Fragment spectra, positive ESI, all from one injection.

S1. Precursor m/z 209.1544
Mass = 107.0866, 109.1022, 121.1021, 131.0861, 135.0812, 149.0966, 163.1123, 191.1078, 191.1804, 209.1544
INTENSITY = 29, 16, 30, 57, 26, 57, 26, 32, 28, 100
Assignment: Composition C13H21O2+; not identified further. (p = 1.00). tR 17.9 min.
Annotated peaks: 107.0866 C8H11+ loss of C5H10O2; 109.1022 C8H13+ loss of C5H8O2; 121.1021 C9H13+ loss of C4H8O2; 131.0861 C10H11+ loss of C3H10O2; 135.0812 C9H11O+ loss of C4H10O; 149.0966 C10H13O+ loss of C3H8O; 163.1123 C11H15O+ loss of C2H6O; 209.1544 precursor

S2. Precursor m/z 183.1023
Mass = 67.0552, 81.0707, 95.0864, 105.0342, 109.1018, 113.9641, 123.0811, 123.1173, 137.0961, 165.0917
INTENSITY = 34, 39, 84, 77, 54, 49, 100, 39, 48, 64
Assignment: C10H15O3+; most likely C10H14O3 as [M+H]+. No structure assigned. (p = 0.81). tR 17.9 min.
Annotated peaks: 67.0552 C5H7+ loss of C5H8O3; 81.0707 C6H9+ loss of C4H6O3; 95.0864 C7H11+ loss of C3H4O3; 105.0342 C7H5O+ loss of C3H10O2; 109.1018 C8H13+ loss of C2H2O3; 123.0811 C8H11O+ loss of C2H4O2; 137.0961 C9H13O+ loss of CH2O2; 165.0917 C10H13O2+ loss of H2O

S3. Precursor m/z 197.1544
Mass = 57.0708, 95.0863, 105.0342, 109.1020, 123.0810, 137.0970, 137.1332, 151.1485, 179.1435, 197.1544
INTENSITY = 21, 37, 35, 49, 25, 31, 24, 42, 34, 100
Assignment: Composition C12H21O2+; not identified further. (p = 1.00). tR 17.9 min.
Annotated peaks: 57.0708 C4H9+ loss of C8H12O2; 95.0863 C7H11+ loss of C5H10O2; 109.1020 C8H13+ loss of C4H8O2; 123.0810 C8H11O+ loss of C4H10O; 137.0970 C9H13O+ loss of C3H8O; 137.1332 C10H17+ loss of C2H4O2; 151.1485 C11H19+ loss of CH2O2; 179.1435 C12H19O+ loss of H2O; 197.1544 precursor

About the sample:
Organism or sample type: Mus musculus
Acquired on: Q-Exactive
Study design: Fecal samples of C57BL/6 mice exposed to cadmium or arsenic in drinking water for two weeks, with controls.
Run details: strain: C57BL/6; material: feces; medium: drinking water; method: nanoLC Q-Exactive positive DDA; time: 2 weeks exposure
Data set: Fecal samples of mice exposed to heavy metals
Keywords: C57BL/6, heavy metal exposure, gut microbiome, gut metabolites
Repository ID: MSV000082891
